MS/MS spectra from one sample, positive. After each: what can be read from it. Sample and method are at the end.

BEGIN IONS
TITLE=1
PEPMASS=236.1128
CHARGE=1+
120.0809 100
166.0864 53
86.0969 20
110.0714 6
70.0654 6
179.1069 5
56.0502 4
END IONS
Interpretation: The ion is C9H18NO6+. Retention 34 s.

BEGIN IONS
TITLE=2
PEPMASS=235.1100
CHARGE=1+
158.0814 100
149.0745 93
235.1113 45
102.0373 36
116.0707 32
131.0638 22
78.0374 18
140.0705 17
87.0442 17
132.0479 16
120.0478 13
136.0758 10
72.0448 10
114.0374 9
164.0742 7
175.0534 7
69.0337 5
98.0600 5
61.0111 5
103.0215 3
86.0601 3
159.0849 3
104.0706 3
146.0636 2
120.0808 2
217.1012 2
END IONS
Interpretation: Fragments: 158.0814 C7H12NO3+, 149.0745 C5H13N2OS+, 116.0707 C5H10NO2+, 102.0373 C4H8NS+. Likely formula C9H18N2O3S ([M+H]+, ion C9H19N2O3S+). Retention 140 s.
Structure candidates for C9H18N2O3S [M+H]+, most likely first: CC(O)CC(=O)NCCC(=O)NCCS (in silico), p=0.13; none of these, p=0.87

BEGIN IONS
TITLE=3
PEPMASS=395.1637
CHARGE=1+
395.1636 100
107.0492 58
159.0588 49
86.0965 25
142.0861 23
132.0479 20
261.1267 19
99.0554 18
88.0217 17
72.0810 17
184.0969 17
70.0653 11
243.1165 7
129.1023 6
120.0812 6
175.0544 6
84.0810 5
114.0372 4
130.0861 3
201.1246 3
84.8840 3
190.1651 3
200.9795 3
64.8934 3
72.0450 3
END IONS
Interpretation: Peaks explained: 159.0588 C6H11N2OS+, 107.0492 C7H7O+. The ion is C19H27N2O5S+. Retention 193 s.

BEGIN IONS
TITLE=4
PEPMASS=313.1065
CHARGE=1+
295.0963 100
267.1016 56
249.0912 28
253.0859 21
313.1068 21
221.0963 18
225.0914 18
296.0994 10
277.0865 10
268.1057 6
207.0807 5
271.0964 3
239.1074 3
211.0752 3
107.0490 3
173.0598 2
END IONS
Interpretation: Assigned ions: 295.0963 C18H15O4+, 267.1016 C17H15O3+, 253.0859 C16H13O3+, 249.0912 C17H13O2+, 225.0914 C15H13O2+, 221.0963 C16H13O+. Likely formula C18H16O5 ([M+H]+, ion C18H17O5+). Retention 201 s.

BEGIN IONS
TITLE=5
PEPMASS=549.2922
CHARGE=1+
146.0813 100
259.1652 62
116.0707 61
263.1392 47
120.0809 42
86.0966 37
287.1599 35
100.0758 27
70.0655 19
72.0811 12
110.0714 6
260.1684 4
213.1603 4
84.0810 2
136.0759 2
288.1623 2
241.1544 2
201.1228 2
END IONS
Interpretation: The ion is C27H41N4O8+. Likely class: Carboxylic acids and derivatives. Retention 191 s.

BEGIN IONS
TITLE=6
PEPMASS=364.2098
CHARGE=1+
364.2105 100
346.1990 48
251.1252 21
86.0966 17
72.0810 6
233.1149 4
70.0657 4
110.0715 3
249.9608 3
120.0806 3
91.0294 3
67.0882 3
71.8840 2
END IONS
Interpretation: Likely formula C18H31NO5 ([M+Na]+, ion C18H31NNaO5+). Likely class: Carboxylic acids and derivatives. Retention 199 s.

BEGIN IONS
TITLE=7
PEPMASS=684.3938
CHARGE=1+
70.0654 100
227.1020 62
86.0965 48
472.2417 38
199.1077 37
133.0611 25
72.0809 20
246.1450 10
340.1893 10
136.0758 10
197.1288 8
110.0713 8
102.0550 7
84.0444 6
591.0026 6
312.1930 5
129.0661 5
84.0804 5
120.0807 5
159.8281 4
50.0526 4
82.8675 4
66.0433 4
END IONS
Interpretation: Likely formula C31H53N7O10 ([M+H]+, ion C31H54N7O10+). Likely class: Carboxylic acids and derivatives. Retention 171 s.

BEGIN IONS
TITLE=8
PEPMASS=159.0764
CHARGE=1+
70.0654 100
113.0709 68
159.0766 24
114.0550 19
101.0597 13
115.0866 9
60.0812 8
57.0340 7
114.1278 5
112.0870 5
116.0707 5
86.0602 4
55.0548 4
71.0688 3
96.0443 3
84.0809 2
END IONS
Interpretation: Fragment formulas: 113.0709 C5H9N2O+, 70.0654 C4H8N+. The ion is C6H11N2O3+. Likely class: Carboxylic acids and derivatives. Retention 20 s.

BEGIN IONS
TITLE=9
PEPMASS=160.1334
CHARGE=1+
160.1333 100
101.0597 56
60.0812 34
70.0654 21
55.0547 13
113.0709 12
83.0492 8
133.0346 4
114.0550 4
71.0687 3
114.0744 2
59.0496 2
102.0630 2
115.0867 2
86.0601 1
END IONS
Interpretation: The ion is C8H18NO2+. Retention 16 s.

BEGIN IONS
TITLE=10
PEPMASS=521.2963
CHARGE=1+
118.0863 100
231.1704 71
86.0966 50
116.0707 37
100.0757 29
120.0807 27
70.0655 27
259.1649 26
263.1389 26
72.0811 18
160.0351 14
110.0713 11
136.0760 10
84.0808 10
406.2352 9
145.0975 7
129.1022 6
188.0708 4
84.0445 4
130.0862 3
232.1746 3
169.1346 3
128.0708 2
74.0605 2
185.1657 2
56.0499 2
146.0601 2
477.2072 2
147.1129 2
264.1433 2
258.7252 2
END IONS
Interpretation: Likely formula C26H40N4O7 ([M+H]+, ion C26H41N4O7+). Likely class: Carboxylic acids and derivatives. Retention 185 s.

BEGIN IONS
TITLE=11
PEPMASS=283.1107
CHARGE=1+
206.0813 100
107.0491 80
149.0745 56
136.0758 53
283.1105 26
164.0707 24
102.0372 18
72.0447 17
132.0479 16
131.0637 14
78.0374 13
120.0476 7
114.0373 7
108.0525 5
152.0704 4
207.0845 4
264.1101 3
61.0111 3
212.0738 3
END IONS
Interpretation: Likely formula C13H18N2O3S ([M+H]+, ion C13H19N2O3S+). Retention 192 s.
Structure candidates for C13H18N2O3S [M+H]+, most likely first: O=C(CCN=C(O)Cc1ccc(O)cc1)NCCS (in silico), p=0.12; none of these, p=0.88

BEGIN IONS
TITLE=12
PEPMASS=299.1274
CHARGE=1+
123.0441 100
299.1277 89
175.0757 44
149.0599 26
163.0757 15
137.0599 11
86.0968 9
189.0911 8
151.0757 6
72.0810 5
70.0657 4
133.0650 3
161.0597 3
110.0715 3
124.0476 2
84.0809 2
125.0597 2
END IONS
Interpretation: The ion is C18H19O4+. Retention 141 s.

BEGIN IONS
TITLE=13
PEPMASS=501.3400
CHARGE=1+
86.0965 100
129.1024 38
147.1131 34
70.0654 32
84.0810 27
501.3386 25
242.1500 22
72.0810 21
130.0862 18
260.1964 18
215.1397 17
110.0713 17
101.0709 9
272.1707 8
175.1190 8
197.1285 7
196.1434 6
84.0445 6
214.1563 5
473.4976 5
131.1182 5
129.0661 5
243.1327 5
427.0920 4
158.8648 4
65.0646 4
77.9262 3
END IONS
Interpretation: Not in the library, but it fragments like glutaminylleucyllysine (CC(C)CC(NC(=O)C(N)CCC(N)=O)C(=O)NC(CCCCN)C(=O)O) offset by +113.0841 = +C6H11NO. So [M+H]+ of C23H44N6O6. The formula is firmer than the structure. Retention 29 s.

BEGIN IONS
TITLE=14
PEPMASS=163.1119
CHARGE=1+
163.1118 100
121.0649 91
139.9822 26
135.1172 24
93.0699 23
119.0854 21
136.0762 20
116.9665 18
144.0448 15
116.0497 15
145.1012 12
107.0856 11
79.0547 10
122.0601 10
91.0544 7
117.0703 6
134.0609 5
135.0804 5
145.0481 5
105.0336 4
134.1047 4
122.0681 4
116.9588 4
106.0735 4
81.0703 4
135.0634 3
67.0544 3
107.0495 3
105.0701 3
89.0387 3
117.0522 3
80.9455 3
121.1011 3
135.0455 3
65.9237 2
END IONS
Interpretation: The ion is C11H15O+. Retention 157 s.

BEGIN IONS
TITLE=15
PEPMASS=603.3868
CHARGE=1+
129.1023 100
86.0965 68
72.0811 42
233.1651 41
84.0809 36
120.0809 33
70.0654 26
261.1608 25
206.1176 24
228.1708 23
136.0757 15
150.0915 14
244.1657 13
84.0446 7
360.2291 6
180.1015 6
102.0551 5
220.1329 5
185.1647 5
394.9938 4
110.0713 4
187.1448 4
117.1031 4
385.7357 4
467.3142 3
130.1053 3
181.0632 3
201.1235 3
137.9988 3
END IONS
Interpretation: Main product ions: 233.1651 C14H21N2O+, 129.1023 C6H13N2O+, 86.0965 C5H12N+, 72.0811 C4H10N+. Likely formula C31H50N6O6 ([M+H]+, ion C31H51N6O6+). Retention 161 s.
Structure candidates for C31H50N6O6 [M+H]+, most likely first: CCC(C)C(NC(=O)C(N)Cc1ccccc1)C(=O)NC(C(=O)NC(CCCCN)C(=O)N1CCCC1C(=O)O)C(C)C (in silico), p=0.07; CCC(C)C(N)C(=O)NC(Cc1ccccc1)C(=O)NC(C(=O)NC(CCCCN)C(=O)N1CCCC1C(=O)O)C(C)C (in silico), p=0.04; none of these, p=0.89

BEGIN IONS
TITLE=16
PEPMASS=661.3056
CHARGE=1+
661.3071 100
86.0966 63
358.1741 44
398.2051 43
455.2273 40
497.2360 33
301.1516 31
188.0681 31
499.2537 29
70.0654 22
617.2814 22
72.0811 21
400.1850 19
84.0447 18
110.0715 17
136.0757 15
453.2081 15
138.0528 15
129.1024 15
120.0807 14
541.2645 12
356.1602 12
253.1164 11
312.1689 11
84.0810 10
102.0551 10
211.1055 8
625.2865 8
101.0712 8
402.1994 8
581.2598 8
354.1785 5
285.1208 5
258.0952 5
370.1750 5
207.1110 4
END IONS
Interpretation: Assigned ions: 398.2051 C20H29N3NaO4+, 358.1741 C17H25N3NaO4+, 86.0966 C5H12N+. Likely formula C30H46N4O11 ([M+Na]+, ion C30H46N4NaO11+). Likely class: Carboxylic acids and derivatives. Retention 177 s.
Structure candidates for C30H46N4O11 [M+Na]+, most likely first: CC(C)CC(NC(=O)C(NCC(=O)C(O)C(O)C(O)CO)C(C)O)C(=O)NC(Cc1ccccc1)C(=O)N1CCCC1C(=O)O (in silico), p=0.09; CC(C)CC(NC(=O)C1CCCN1C(=O)C(NCC(=O)C(O)C(O)C(O)CO)C(C)O)C(=O)NC(Cc1ccccc1)C(=O)O (in silico), p=0.07; none of these, p=0.84

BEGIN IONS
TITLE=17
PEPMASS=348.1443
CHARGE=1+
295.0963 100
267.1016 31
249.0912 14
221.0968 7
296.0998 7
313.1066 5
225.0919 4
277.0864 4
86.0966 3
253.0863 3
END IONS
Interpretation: The ion is C18H22NO6+. Retention 200 s.

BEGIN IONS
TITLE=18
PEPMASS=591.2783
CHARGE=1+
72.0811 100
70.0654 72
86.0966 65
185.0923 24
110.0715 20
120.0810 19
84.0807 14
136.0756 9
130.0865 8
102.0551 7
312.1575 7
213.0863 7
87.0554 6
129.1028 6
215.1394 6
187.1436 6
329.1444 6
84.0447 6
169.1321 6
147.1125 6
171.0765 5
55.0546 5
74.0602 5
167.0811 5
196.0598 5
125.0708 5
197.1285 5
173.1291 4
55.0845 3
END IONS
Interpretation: Likely formula C27H38N6O9 ([M+H]+, ion C27H39N6O9+). Retention 166 s.
Structure candidates for C27H38N6O9 [M+H]+, most likely first: CC(C)C(NC(=O)C1CCCN1C(=O)C(N)CC(=O)O)C(=O)NC(CC(N)=O)C(=O)NC(Cc1ccccc1)C(=O)O (in silico), p=0.21; none of these, p=0.79

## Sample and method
Source: Mus musculus
Instrument: Q Exactive
Preparation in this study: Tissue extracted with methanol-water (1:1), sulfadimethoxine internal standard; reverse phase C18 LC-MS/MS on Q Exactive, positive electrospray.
Sample: extract: methanol-water (1:1); material: caecum; method: reverse phase C18, positive ESI, Q Exactive
Title: ABX 3D Mouse Plates 1-16
Accession: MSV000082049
